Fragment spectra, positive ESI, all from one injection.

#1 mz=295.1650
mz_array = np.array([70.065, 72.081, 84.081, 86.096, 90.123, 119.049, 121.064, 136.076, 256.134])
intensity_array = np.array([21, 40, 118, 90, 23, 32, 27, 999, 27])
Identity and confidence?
H-Tyr-Ile-OH, CCC(C)C(NC(=O)C(N)Cc1ccc(O)cc1)C(=O)O or a close isomer (C15H22N2O4, [M+H]+). Likely class: Carboxylic acids and derivatives. Estimated probability 0.92. Retention 152 s.
Candidates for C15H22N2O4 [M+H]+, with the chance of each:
  H-Tyr-Ile-OH, CCC(C)C(NC(=O)C(N)Cc1ccc(O)cc1)C(=O)O: 8%
  H-Tyr-Leu-OH, CC(C)CC(NC(=O)C(N)Cc1ccc(O)cc1)C(=O)O: 8%
  not listed: 84%
Peak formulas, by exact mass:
  72.081: C4H10N+
  84.081: C5H10N+
  86.096: C5H12N+
  136.076: C8H10NO+

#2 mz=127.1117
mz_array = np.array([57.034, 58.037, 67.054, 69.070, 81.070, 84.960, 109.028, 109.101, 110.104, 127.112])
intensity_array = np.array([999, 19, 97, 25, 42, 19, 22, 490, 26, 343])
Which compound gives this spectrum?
C8H15O+; most likely C8H14O as [M+H]+. No structure assigned. Likely class: Organooxygen compounds. Estimated probability 0.87. Retention 154 s.
Candidates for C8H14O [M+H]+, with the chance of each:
  octenal, CCCCCC=CC=O: 48%
  oct-6-en-3-one, CC=CCCC(=O)CC: 7%
  5-methylhept-2-enal, CCC(C)CC=CC=O: 3%
  not listed: 42%
Peak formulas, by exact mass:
  57.034: C3H5O+ loss of C5H10
  67.054: C5H7+ loss of C3H8O
  81.070: C6H9+ loss of C2H6O
  109.101: C8H13+ loss of H2O
  127.112: C8H15O+ precursor

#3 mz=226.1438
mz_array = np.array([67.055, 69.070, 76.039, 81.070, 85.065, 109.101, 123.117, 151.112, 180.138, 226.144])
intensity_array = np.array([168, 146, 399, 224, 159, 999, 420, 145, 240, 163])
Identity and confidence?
Composition C12H20NO3+; not identified further. Likely class: Carboxylic acids and derivatives. Estimated probability 1.00. Retention 154 s.
Peak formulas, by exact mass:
  67.055: C5H7+
  69.070: C5H9+
  76.039: C2H6NO2+
  81.070: C6H9+
  85.065: C5H9O+
  109.101: C8H13+
  123.117: C9H15+
  151.112: C10H15O+ loss of C2H5NO2
  180.138: C11H18NO+ loss of CH2O2
  226.144: C12H20NO3+ precursor

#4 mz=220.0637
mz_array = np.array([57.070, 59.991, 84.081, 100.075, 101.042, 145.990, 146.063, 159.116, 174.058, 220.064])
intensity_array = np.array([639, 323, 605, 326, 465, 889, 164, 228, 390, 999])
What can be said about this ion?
C8H14NO4S+; most likely C8H13NO4S as [M+H]+. No structure assigned. Estimated probability 0.97. Retention 169 s.
Peak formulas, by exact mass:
  57.070: C4H9+
  59.991: CH2NS+
  84.081: C5H10N+
  100.075: C5H10NO+
  101.042: C5H9S+
  145.990: C4H4NO3S+ loss of C4H10O
  146.063: C6H12NOS+ loss of C2H2O3
  174.058: C7H12NO2S+ loss of CH2O2
  220.064: C8H14NO4S+ precursor

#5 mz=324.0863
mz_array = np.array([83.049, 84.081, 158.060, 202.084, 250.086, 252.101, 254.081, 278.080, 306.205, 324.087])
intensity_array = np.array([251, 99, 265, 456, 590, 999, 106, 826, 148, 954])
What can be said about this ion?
Composition C18H14NO5+; not identified further. Estimated probability 0.97. Retention 190 s.
Peak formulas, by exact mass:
  83.049: C5H7O+
  158.060: C10H8NO+
  250.086: C16H12NO2+ loss of C2H2O3
  252.101: C16H14NO2+ loss of C2O3
  254.081: C15H12NO3+ loss of C3H2O2
  278.080: C17H12NO3+ loss of CH2O2
  324.087: C18H14NO5+ precursor

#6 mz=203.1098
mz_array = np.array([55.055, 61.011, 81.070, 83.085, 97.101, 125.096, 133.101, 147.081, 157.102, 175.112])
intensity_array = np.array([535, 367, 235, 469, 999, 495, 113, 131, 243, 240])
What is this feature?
Composition C10H19O2S+; not identified further. Estimated probability 0.98. Retention 198 s.
Peak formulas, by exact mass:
  55.055: C4H7+
  61.011: C2H5S+
  81.070: C6H9+
  83.085: C6H11+
  97.101: C7H13+
  125.096: C8H13O+ loss of C2H6OS
  133.101: C10H13+ loss of H6O2S

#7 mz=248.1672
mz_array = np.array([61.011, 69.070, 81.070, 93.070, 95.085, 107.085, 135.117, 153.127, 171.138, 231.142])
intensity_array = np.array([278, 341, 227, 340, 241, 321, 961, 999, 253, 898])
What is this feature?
Composition C12H26NO2S+; not identified further. Estimated probability 0.98. Retention 247 s.
Peak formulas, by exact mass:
  61.011: C2H5S+
  69.070: C5H9+
  81.070: C6H9+
  93.070: C7H9+
  95.085: C7H11+
  107.085: C8H11+
  135.117: C10H15+
  153.127: C10H17O+ loss of C2H9NOS
  171.138: C10H19O2+ loss of C2H7NS
  231.142: C12H23O2S+ loss of NH3

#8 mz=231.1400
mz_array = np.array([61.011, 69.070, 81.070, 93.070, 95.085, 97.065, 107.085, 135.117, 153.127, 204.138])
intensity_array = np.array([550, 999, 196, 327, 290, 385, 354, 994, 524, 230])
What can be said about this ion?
Composition C12H23O2S+; not identified further. Estimated probability 0.99. Retention 248 s.
Peak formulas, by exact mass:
  61.011: C2H5S+
  69.070: C5H9+
  81.070: C6H9+
  93.070: C7H9+
  95.085: C7H11+
  97.065: C6H9O+
  107.085: C8H11+
  135.117: C10H15+ loss of C2H8O2S
  153.127: C10H17O+ loss of C2H6OS

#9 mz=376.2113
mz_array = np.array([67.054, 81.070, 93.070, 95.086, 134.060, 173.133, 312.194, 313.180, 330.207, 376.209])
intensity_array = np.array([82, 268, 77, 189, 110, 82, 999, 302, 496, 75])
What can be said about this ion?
Best ion formula, uncertain: C21H30NO5+. Estimated probability 0.79. Retention 255 s.
Peak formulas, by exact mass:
  67.054: C5H7+
  81.070: C6H9+
  93.070: C7H9+
  95.086: C7H11+
  134.060: C8H8NO+
  173.133: C13H17+
  312.194: C20H26NO2+ loss of CH2O2 + H2O
  313.180: C20H25O3+ loss of CH5NO2
  330.207: C20H28NO3+ loss of CH2O2
  376.209: C21H30NO5+ precursor

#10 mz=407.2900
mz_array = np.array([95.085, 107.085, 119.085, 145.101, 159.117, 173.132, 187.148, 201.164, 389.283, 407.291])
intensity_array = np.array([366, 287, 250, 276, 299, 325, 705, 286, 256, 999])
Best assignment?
Best formula C23H38N2O4 as [M+H]+; not identified further. Retention 281 s.
Peak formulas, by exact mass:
  95.085: C7H11+
  107.085: C8H11+
  119.085: C9H11+
  145.101: C11H13+
  159.117: C12H15+
  173.132: C13H17+
  187.148: C14H19+
  201.164: C15H21+
  407.291: C23H39N2O4+ precursor

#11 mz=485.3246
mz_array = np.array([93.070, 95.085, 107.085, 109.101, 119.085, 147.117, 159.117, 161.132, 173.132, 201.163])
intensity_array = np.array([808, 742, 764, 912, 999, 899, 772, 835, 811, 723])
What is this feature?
Composition C30H45O5+; not identified further. Likely class: Prenol lipids. Estimated probability 0.98. Retention 310 s.
Peak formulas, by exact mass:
  93.070: C7H9+
  95.085: C7H11+
  107.085: C8H11+
  109.101: C8H13+
  119.085: C9H11+
  147.117: C11H15+
  159.117: C12H15+
  161.132: C12H17+
  173.132: C13H17+

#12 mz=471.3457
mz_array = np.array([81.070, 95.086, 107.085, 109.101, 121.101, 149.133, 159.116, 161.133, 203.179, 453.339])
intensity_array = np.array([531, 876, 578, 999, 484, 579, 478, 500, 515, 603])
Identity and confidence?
Composition C30H47O4+; not identified further. Estimated probability 1.00. Retention 320 s.
Peak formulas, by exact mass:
  81.070: C6H9+
  95.086: C7H11+
  107.085: C8H11+
  109.101: C8H13+
  121.101: C9H13+
  149.133: C11H17+
  159.116: C12H15+
  161.133: C12H17+
  203.179: C15H23+

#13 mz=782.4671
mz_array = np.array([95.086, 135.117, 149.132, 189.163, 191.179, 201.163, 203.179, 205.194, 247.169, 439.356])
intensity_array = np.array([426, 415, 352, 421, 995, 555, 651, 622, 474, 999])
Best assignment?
C41H68NO13+; most likely C41H64O13 as [M+NH4]+. No structure assigned. Likely class: Prenol lipids. Estimated probability 0.99. Retention 340 s.
Candidates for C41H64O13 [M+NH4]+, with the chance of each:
  Narcissiflorine, CC1(C)CCC2(C(=O)O)CCC3(C)C(=CCC4C5(C)CCC(OC6OC(C(=O)O)C(OC7OC(CO)C(O)C7O)C(O)C6O)C(C)(C)C5CCC43C)C2C1: 16%
  Momordin Ic, CC1(C)CCC2(C(=O)O)CCC3(C)C(=CCC4C5(C)CCC(OC6OC(C(=O)O)C(O)C(OC7OCC(O)C(O)C7O)C6O)C(C)(C)C5CCC43C)C2C1: 11%
  not listed: 73%
Peak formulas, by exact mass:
  95.086: C7H11+
  135.117: C10H15+
  149.132: C11H17+
  189.163: C14H21+
  191.179: C14H23+
  201.163: C15H21+
  203.179: C15H23+
  205.194: C15H25+
  247.169: C16H23O2+
  439.356: C30H47O2+

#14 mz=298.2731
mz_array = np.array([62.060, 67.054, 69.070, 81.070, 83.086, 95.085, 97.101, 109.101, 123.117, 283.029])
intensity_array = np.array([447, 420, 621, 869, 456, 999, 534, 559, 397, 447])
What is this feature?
Lipid: NAE 16:1 (C18H35NO2, [M+H]+). Double-bond position and branching are not determined. Retention 352 s.
Peak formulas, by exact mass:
  62.060: C2H8NO+
  67.054: C5H7+
  69.070: C5H9+
  81.070: C6H9+
  83.086: C6H11+
  95.085: C7H11+
  97.101: C7H13+
  109.101: C8H13+
  123.117: C9H15+

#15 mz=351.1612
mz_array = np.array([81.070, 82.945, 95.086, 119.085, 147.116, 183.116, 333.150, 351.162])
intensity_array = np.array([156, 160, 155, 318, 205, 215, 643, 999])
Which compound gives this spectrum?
Best ion formula, uncertain: C20H20FN4O+. Estimated probability 0.72. Retention 367 s.
Peak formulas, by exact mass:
  81.070: C6H9+
  95.086: C7H11+
  119.085: C9H11+
  147.116: C11H15+
  183.116: C14H15+
  333.150: C20H18FN4+ loss of H2O
  351.162: C20H20FN4O+ precursor

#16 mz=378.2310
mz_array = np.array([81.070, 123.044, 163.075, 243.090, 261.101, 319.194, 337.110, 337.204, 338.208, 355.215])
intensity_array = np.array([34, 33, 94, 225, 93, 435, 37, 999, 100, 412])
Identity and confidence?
No confident match or formula. Retention 393 s.

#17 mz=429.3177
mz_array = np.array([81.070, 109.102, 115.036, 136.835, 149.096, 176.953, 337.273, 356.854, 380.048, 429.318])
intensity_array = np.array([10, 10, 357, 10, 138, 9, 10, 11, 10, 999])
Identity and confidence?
C22H46NaO6+; most likely C22H46O6 as [M+Na]+. No structure assigned. Estimated probability 0.95. Retention 411 s.
Peak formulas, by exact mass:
  115.036: C3H8NaO3+
  149.096: C10H13O+
  429.318: C22H46NaO6+ precursor

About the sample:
Sample origin: Mus musculus
Acquired on: Q Exactive
This injection: material: stool; treatment: MV; method: C18 reverse phase, positive mode, Q Exactive; time: necropsy; extract: methanol-water (1:1); latitude and longitude as deposited: 42.06 N, 87.67 W; strain: C57BL/6N; sleep: sleep deprivation
Project: ONR Primary - Stool
